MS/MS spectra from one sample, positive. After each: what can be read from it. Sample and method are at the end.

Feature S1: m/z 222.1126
- + (<10%): 59.0735; 60.0812 [C3H10N+]; 72.9374; 73.0287 [C3H5O2+]; 79.0545 [C6H7+]; 81.0702 [C6H9+]; 89.0598; 91.8899; 91.8927; 95.0856 [C7H11+]; 107.0856 [C8H11+]; 123.0806 [C8H11O+ (loss of C4H5NO2)]; 145.1016 [C11H13+ (loss of CH3NO3)]; 149.0961 [C10H13O+ (loss of C2H3NO2)]; 155.9747; 156.9827; 159.9461; 161.1325; 177.0547 [C10H9O3+ (loss of C2H7N)]; 177.9569; 179.1265; 200.9730
- ++ (10-30%): 91.0544 [C7H7+]; 93.0700 [C7H9+]; 113.9638; 121.0651 [C8H9O+]; 135.0443 [C8H7O2+ (loss of C4H9NO)]; 141.9589; 149.0237 [C8H5O3+ (loss of C4H11N)]; 159.9695; 163.0391 [C9H7O3+ (loss of C3H9N)]; 165.0550 [C9H9O3+ (loss of C3H7N)]
- +++ (30-70%): 58.0656 [C3H8N+]; 119.0494 [C8H7O+]; 178.1229 [C11H16NO+ (loss of CO2)]
- ++++ (>70%): 222.1127 [C12H16NO3+ (precursor)]
Interpretation: Composition C12H16NO3+; not identified further. (p = 1.00). Observed at 269 s.

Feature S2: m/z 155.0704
- + (<10%): 50.9163; 51.9405; 53.0391; 54.9962; 55.0548; 57.0413; 57.9068; 58.0656; 65.0391; 69.0703; 71.0495 [C4H7O+ (loss of C4H4O2)]; 72.0811; 72.9376; 79.0545; 81.0338 [C5H5O+ (loss of C3H6O2)]; 94.0992; 95.0857; 96.0525; 109.0651 [C7H9O+ (loss of CH2O2)]; 109.1014; 111.0442; 112.0520; 113.1074; 114.0550; 114.0662; 131.9746; 137.0715; 138.0550; 149.1746
- ++ (10-30%): 67.0547 [C5H7+ (loss of C3H4O3)]; 97.0650 [C6H9O+ (loss of C2H2O2)]; 113.9640; 125.0602 [C7H9O2+ (loss of CH2O)]; 127.0758 [C7H11O2+ (loss of CO)]
- +++ (30-70%): 155.0705 [C8H11O3+ (precursor)]
- ++++ (>70%): 95.0493 [C6H7O+ (loss of C2H4O2)]
Interpretation: Composition C8H11O3+; not identified further. (p = 1.00). Observed at 275 s.

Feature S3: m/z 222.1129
- + (<10%): 59.0734; 60.0812 [C3H10N+]; 73.0287 [C3H5O2+]; 79.0545 [C6H7+]; 81.0701 [C6H9+]; 91.8904; 95.0493 [C6H7O+]; 95.0856 [C7H11+]; 105.0704 [C8H9+]; 107.0857 [C8H11+]; 112.9672; 120.0526; 123.0809 [C8H11O+ (loss of C4H5NO2)]; 137.9645; 147.1169 [C11H15+ (loss of CHNO3)]; 149.0237; 155.9750; 156.9827; 161.1328; 163.1481; 177.9565; 179.1262; 200.9732
- ++ (10-30%): 91.0543 [C7H7+]; 93.0699 [C7H9+]; 113.9639; 121.0650 [C8H9O+]; 135.0444 [C8H7O2+ (loss of C4H9NO)]; 141.9590; 159.9693; 163.0391 [C9H7O3+ (loss of C3H9N)]; 165.0547 [C9H9O3+ (loss of C3H7N)]
- +++ (30-70%): 58.0656 [C3H8N+]; 119.0494 [C8H7O+]; 178.1230 [C11H16NO+ (loss of CO2)]
- ++++ (>70%): 222.1127 [C12H16NO3+ (precursor)]
Interpretation: Composition C12H16NO3+; not identified further. (p = 1.00). Observed at 280 s.

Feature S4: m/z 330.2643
- + (<10%): 97.0649 [C6H9O+]; 111.0810 [C7H11O+]; 123.0806 [C8H11O+]; 141.0915 [C8H13O2+]; 145.1015 [C11H13+]; 147.1176 [C11H15+]; 151.1121 [C10H15O+]; 161.1329 [C12H17+]; 176.9900; 225.7969; 284.2585 [C17H34NO2+ (loss of CH2O2)]; 295.1910
- ++ (10-30%): 57.0704 [C4H9+]; 67.0546 [C5H7+]; 69.0703 [C5H9+]; 71.0859 [C5H11+]; 73.0288 [C3H5O2+]; 81.0701 [C6H9+]; 83.0858 [C6H11+]; 89.0599; 90.9768; 93.0701 [C7H9+]; 95.0857 [C7H11+]; 97.1014 [C7H13+]; 107.0856 [C8H11+]; 109.1014 [C8H13+]; 121.1015 [C9H13+]; 125.0965 [C8H13O+]; 151.0968 [C6H15O4+]; 155.1066 [C9H15O2+]; 189.1128 [C9H17O4+]; 295.2272 [C18H31O3+ (loss of H2O + NH3)]; 330.2633 [C18H36NO4+ (precursor)]
- +++ (30-70%): 98.9843; 277.2166 [C18H29O2+ (loss of 2 H2O + NH3)]
- ++++ (>70%): 149.0599 [C9H9O2+]
Interpretation: Likely formula C18H32O4 ([M+NH4]+, ion C18H36NO4+). (p = 0.91). Observed at 280 s.

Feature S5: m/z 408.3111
- + (<10%): 81.0700 [C6H9+]; 95.0855 [C7H11+]; 107.0856 [C8H11+]; 109.1013 [C8H13+]; 119.0857 [C9H11+]; 121.1014 [C9H13+]; 133.1014 [C10H13+]; 135.1171 [C10H15+]; 146.1048; 147.1170 [C11H15+]; 159.1169 [C12H15+]; 161.1326 [C12H17+]; 163.1482 [C12H19+]; 199.1486 [C15H19+]; 201.1642 [C15H21+]; 213.1640 [C16H21+]; 227.1430; 227.1796; 245.1537; 255.1745; 259.1695; 319.2421; 327.2685; 338.2560; 392.2878
- ++ (10-30%): 149.1327 [C11H17+]; 215.1796 [C16H23+]; 310.2612; 337.2527 [C24H33O+ (loss of H9NO3)]; 356.2667; 374.2772; 391.2844 [C24H39O4+ (loss of NH3)]
- +++ (30-70%): 145.1014 [C11H13+]
- ++++ (>70%): 309.2578 [C23H33+ (loss of CH9NO4)]; 355.2633 [C24H35O2+ (loss of 2 H2O + NH3)]; 373.2739 [C24H37O3+ (loss of H2O + NH3)]
Interpretation: C24H38O4, [M+NH4]+: 12-Ketolithocholic acid or an isomer (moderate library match). CC(CCC(=O)O)C1CCC2C3CCC4CC(O)CCC4(C)C3CC(=O)C12C. Observed at 281 s.

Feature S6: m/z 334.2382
- + (<10%): 50.0390; 56.9487; 59.9927; 63.0685; 66.0280; 66.8842; 68.9107; 69.0703 [C5H9+]; 74.0395; 76.0590; 90.9766; 97.0649 [C6H9O+]; 97.1014 [C7H13+]; 99.0440 [C5H7O2+]; 109.0649 [C7H9O+]; 109.1015 [C8H13+]; 143.0708 [C7H11O3+]; 161.1875; 179.0704 [C10H11O3+]; 197.8021
- +++ (30-70%): 86.0966 [C5H12N+]
- ++++ (>70%): 334.2377 [C20H32NO3+ (precursor)]
Interpretation: Composition C20H32NO3+; not identified further. (p = 0.94). Observed at 285 s.

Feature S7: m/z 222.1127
- + (<10%): 59.0735; 60.0813 [C3H10N+]; 72.9375; 73.0287 [C3H5O2+]; 79.0545 [C6H7+]; 89.0600; 91.8906; 92.0576; 95.0857; 111.9686; 118.0415; 120.0528; 121.0650 [C8H9O+]; 131.9747; 137.9642; 139.9636; 140.9622; 147.1169; 155.9748; 156.9830; 163.1482; 177.9569; 179.1264; 200.9729
- ++ (10-30%): 91.0543 [C7H7+]; 93.0699 [C7H9+]; 113.9640; 135.0445 [C8H7O2+ (loss of C4H9NO)]; 141.9590; 159.9693; 163.0390 [C9H7O3+ (loss of C3H9N)]; 165.0548 [C9H9O3+ (loss of C3H7N)]
- +++ (30-70%): 58.0656 [C3H8N+]; 119.0494 [C8H7O+]; 178.1230 [C11H16NO+ (loss of CO2)]
- ++++ (>70%): 222.1127 [C12H16NO3+ (precursor)]
Interpretation: Composition C12H16NO3+; not identified further. (p = 1.00). Observed at 291 s.

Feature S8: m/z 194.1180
- + (<10%): 59.0689; 63.9340; 73.0287 [C3H5O2+]; 79.0544 [C6H7+]; 81.0701 [C6H9+]; 83.9300; 83.9423; 90.8766; 91.8914; 93.0701 [C7H9+]; 103.9559; 107.0493 [C7H7O+ (loss of C4H9NO)]; 107.0858 [C8H11+ (loss of C3H5NO2)]; 112.0068; 113.9639; 114.9071; 126.9723; 130.0173; 131.9513; 132.9620; 133.0861; 136.0478; 159.1166
- ++ (10-30%): 58.0656 [C3H8N+]; 135.1172 [C10H15+ (loss of CHNO2)]
- +++ (30-70%): 89.0598; 135.0444 [C8H7O2+ (loss of C3H9N)]
- ++++ (>70%): 194.1181 [C11H16NO2+ (precursor)]
Interpretation: Composition C11H16NO2+; not identified further. (p = 0.99). Observed at 296 s.
Structure candidates, most likely first: (3-carboxyphenyl)methyl-trimethylazanium, C[N+](C)(C)Cc1cccc(C(=O)O)c1 as [M]+, p=22%; (4-carboxyphenyl)methyl-trimethylazanium, C[N+](C)(C)Cc1ccc(C(=O)O)cc1 as [M]+, p=17%; 1,3-Benzodioxolylbutanamine, CCC(N)Cc1ccc2c(c1)OCO2 as [M+H]+, p=11%; C[N+](C)(C)CC(=O)c1ccc(O)cc1 as [M]+ (in silico), p=3%; none of these, p=47%

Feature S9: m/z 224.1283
- + (<10%): 60.0813 [C3H10N+]; 71.0494 [C4H7O+]; 73.0287 [C3H5O2+]; 81.0700 [C6H9+]; 91.0542 [C7H7+]; 94.0733; 97.9688; 107.0857 [C8H11+]; 109.1017 [C8H13+]; 114.9639; 119.0494 [C8H7O+]; 120.0529; 123.0806 [C8H11O+]; 131.9745; 143.9972; 149.1325 [C11H17+ (loss of CHNO3)]; 155.9749; 156.9828; 161.9697; 162.0079; 166.0583; 177.9566; 179.1267; 180.1750; 182.9850; 183.0922; 200.9728
- ++ (10-30%): 58.0656 [C3H8N+]; 79.0545 [C6H7+]; 113.9639; 121.0650 [C8H9O+]; 159.9694
- +++ (30-70%): 93.0700 [C7H9+]; 141.9589; 165.0548 [C9H9O3+ (loss of C3H9N)]
- ++++ (>70%): 224.1283 [C12H18NO3+ (precursor)]
Interpretation: Composition C12H18NO3+; not identified further. (p = 1.00). Observed at 302 s.

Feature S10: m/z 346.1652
- + (<10%): 69.0704; 80.9481; 81.0700; 90.9768; 91.0545; 98.9535; 99.0442; 105.0336 [C7H5O+]; 164.0789; 285.1174; 286.7149
- ++ (10-30%): 150.0631; 163.0755 [C10H11O2+]
- ++++ (>70%): 149.0599 [C9H9O2+]
Interpretation: Likely formula C19H20O5 ([M+NH4]+, ion C19H24NO5+). (p = 0.97). Observed at 305 s.
Structure candidates for C19H20O5 [M+NH4]+, most likely first: 3-(2-benzoyloxyethoxy)propyl benzoate, O=C(OCCCOCCOC(=O)c1ccccc1)c1ccccc1, p=29%; 2-(2-benzoyloxypropoxy)ethyl benzoate, CC(COCCOC(=O)c1ccccc1)OC(=O)c1ccccc1, p=20%; 2-(1-benzoyloxypropan-2-yloxy)ethyl benzoate, CC(COC(=O)c1ccccc1)OCCOC(=O)c1ccccc1, p=6%; none of these, p=45%

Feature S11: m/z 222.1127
- + (<10%): 59.0690; 59.0735; 60.0813 [C3H10N+]; 73.0288 [C3H5O2+]; 79.0544 [C6H7+]; 95.0856 [C7H11+]; 105.0701 [C8H9+]; 111.9686; 118.0412; 120.0528; 121.0649 [C8H9O+]; 131.9746; 133.0859; 135.0807; 137.9645; 140.9622; 155.9749; 157.9736; 158.9726; 159.9461; 177.9569; 179.1265; 182.9857; 200.9733
- ++ (10-30%): 91.0543 [C7H7+]; 93.0700 [C7H9+]; 113.9639; 135.0443 [C8H7O2+ (loss of C4H9NO)]; 159.9692; 163.0388 [C9H7O3+ (loss of C3H9N)]; 165.0548 [C9H9O3+ (loss of C3H7N)]
- +++ (30-70%): 58.0656 [C3H8N+]; 119.0495 [C8H7O+]; 141.9589; 178.1229 [C11H16NO+ (loss of CO2)]
- ++++ (>70%): 222.1127 [C12H16NO3+ (precursor)]
Interpretation: Composition C12H16NO3+; not identified further. (p = 1.00). Observed at 306 s.

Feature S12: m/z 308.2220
- + (<10%): 57.0704 [C4H9+]; 67.0547 [C5H7+]; 69.0703 [C5H9+]; 72.9457; 79.0545 [C6H7+]; 80.0500 [C5H6N+]; 80.9480; 83.0858 [C6H11+]; 91.8916; 97.1016 [C7H13+]; 99.0807 [C6H11O+]; 104.8526; 107.0856 [C8H11+]; 125.0966 [C8H13O+]; 135.0812 [C9H11O+]; 138.1283 [C9H16N+]; 155.1620; 179.9767; 189.1123; 216.9202; 240.2693; 241.8856; 247.0295; 262.2174 [C17H28NO+ (loss of CH2O2)]; 272.2051
- ++ (10-30%): 71.0859 [C5H11+]; 85.1014 [C6H13+]; 89.0599; 90.9769; 151.0964; 193.1424; 291.2157; 308.2228 [C18H30NO3+ (precursor)]
- +++ (30-70%): 164.1072 [C10H14NO+]; 290.2119 [C18H28NO2+ (loss of H2O)]
- ++++ (>70%): 192.1387 [C12H18NO+]
Interpretation: Composition C18H30NO3+; not identified further. (p = 0.99). Observed at 315 s.

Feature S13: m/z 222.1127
- + (<10%): 59.0735; 60.0812 [C3H10N+]; 72.9374; 73.0287 [C3H5O2+]; 79.0545 [C6H7+]; 89.0598; 91.8908; 107.0856 [C8H11+]; 109.1013; 111.9684; 112.9669; 118.0413; 120.0529; 131.9745; 137.9647; 139.9635; 149.0233 [C8H5O3+ (loss of C4H11N)]; 155.9751; 158.9724; 177.9565; 179.1262; 182.9621; 200.9728
- ++ (10-30%): 91.0543 [C7H7+]; 93.0700 [C7H9+]; 121.0651 [C8H9O+]; 135.0443 [C8H7O2+ (loss of C4H9NO)]; 159.9693; 163.0391 [C9H7O3+ (loss of C3H9N)]; 165.0548 [C9H9O3+ (loss of C3H7N)]
- +++ (30-70%): 58.0656 [C3H8N+]; 113.9640; 119.0494 [C8H7O+]; 141.9589; 178.1230 [C11H16NO+ (loss of CO2)]
- ++++ (>70%): 222.1127 [C12H16NO3+ (precursor)]
Interpretation: Composition C12H16NO3+; not identified further. (p = 1.00). Observed at 317 s.

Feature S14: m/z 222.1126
- + (<10%): 59.0734; 60.0812 [C3H10N+]; 72.9375; 73.0287 [C3H5O2+]; 79.0544 [C6H7+]; 81.0701 [C6H9+]; 89.0598; 91.8905; 95.0855; 107.0493 [C7H7O+]; 111.9684; 112.9668; 118.0414; 120.0525; 121.0650 [C8H9O+]; 131.9745; 133.0862; 137.9644; 139.9638; 140.9619; 155.9751; 177.9567; 179.1264; 200.9730
- ++ (10-30%): 91.0543 [C7H7+]; 93.0700 [C7H9+]; 135.0444 [C8H7O2+ (loss of C4H9NO)]; 159.9694; 163.0392 [C9H7O3+ (loss of C3H9N)]; 165.0549 [C9H9O3+ (loss of C3H7N)]
- +++ (30-70%): 58.0656 [C3H8N+]; 113.9639; 119.0494 [C8H7O+]; 141.9589; 178.1230 [C11H16NO+ (loss of CO2)]
- ++++ (>70%): 222.1127 [C12H16NO3+ (precursor)]
Interpretation: Composition C12H16NO3+; not identified further. (p = 1.00). Observed at 327 s.

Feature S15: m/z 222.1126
- + (<10%): 59.0734; 60.0812 [C3H10N+]; 72.9374; 73.0287 [C3H5O2+]; 79.0545 [C6H7+]; 89.0599; 106.0370; 111.9686; 118.0414; 120.0527; 121.0651 [C8H9O+]; 131.9746; 137.9644; 139.9637; 140.9622; 155.9748; 163.0755 [C10H11O2+ (loss of C2H5NO)]; 164.0787; 177.9565; 179.1264; 182.9620; 182.9852; 200.9729
- ++ (10-30%): 91.0544 [C7H7+]; 93.0700 [C7H9+]; 105.0337 [C7H5O+]; 113.9639; 135.0443 [C8H7O2+ (loss of C4H9NO)]; 159.9693; 163.0391 [C9H7O3+ (loss of C3H9N)]; 165.0548 [C9H9O3+ (loss of C3H7N)]
- +++ (30-70%): 58.0656 [C3H8N+]; 119.0494 [C8H7O+]; 141.9589; 178.1230 [C11H16NO+ (loss of CO2)]
- ++++ (>70%): 222.1126 [C12H16NO3+ (precursor)]
Interpretation: Composition C12H16NO3+; not identified further. (p = 1.00). Observed at 338 s.

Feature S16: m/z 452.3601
- + (<10%): 57.0704 [C4H9+]; 63.0190; 69.0704; 71.0858 [C5H11+]; 73.0288; 81.0702; 85.1013 [C6H13+]; 87.0443; 89.0597 [C4H9O2+]; 95.0857; 97.1016; 105.0702; 109.1014 [C8H13+]; 121.1014; 123.1169 [C9H15+]; 147.1169; 168.0819; 179.1799; 210.1865; 228.8099; 237.9099; 268.8323; 359.2959; 405.1272
- ++ (10-30%): 165.0913 [C10H13O2+]; 242.2195; 371.1626
- ++++ (>70%): 241.2164 [C15H29O2+]
Interpretation: Likely formula C23H46O7 ([M+NH4]+, ion C23H50NO7+). (p = 0.94). Observed at 347 s.

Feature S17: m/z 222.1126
- + (<10%): 59.0689; 59.0734; 60.0812 [C3H10N+]; 73.0287 [C3H5O2+]; 79.0544 [C6H7+]; 91.8905; 97.9689; 111.9683; 112.9668; 118.0415; 120.0527; 131.9747; 137.9644; 139.9637; 140.9621; 144.9481; 149.0233 [C8H5O3+ (loss of C4H11N)]; 155.9748; 156.9826; 158.9727; 177.9568; 179.1265; 200.9725
- ++ (10-30%): 91.0542 [C7H7+]; 93.0700 [C7H9+]; 121.0649 [C8H9O+]; 135.0445 [C8H7O2+ (loss of C4H9NO)]; 159.9693; 163.0389 [C9H7O3+ (loss of C3H9N)]; 165.0548 [C9H9O3+ (loss of C3H7N)]
- +++ (30-70%): 58.0656 [C3H8N+]; 113.9639; 119.0494 [C8H7O+]; 141.9589; 178.1229 [C11H16NO+ (loss of CO2)]
- ++++ (>70%): 222.1126 [C12H16NO3+ (precursor)]
Interpretation: Composition C12H16NO3+; not identified further. (p = 1.00). Observed at 350 s.

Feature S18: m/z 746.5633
- + (<10%): 54.0734; 58.8898; 69.0704 [C5H9+]; 73.0652 [C4H9O+]; 83.0862; 90.0633; 111.1170; 113.1327; 131.0708; 175.0970; 315.2606; 388.1591; 466.1287; 539.4129; 636.9160
- ++ (10-30%): 85.1014 [C6H13+]; 87.0442 [C4H7O2+]; 91.8917; 117.0914 [C6H13O2+]; 177.1130 [C8H17O4+]
- +++ (30-70%): 57.0704 [C4H9+]; 71.0858 [C5H11+]; 133.0862 [C6H13O3+]
- ++++ (>70%): 89.0598 [C4H9O2+]
Interpretation: Likely formula C37H76O13 ([M+NH4]+, ion C37H80NO13+). (p = 0.97). Observed at 353 s.
Structure candidates for C37H76O13 [M+NH4]+, most likely first: CCCCCCCCCCCCCOCCOCCOCCOCCOCCOCCOCCOCCOCCOCCOCCOCCO, p=30%; CC(C)CCCCCCCCCCOCCOCCOCCOCCOCCOCCOCCOCCOCCOCCOCCOCCO, p=6%; none of these, p=64%

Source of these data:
Source: Homo sapiens
MS platform: Q Exactive
Study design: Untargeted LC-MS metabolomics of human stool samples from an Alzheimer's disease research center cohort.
Material: stool
Dataset: U19 Stanford ADRC Samples
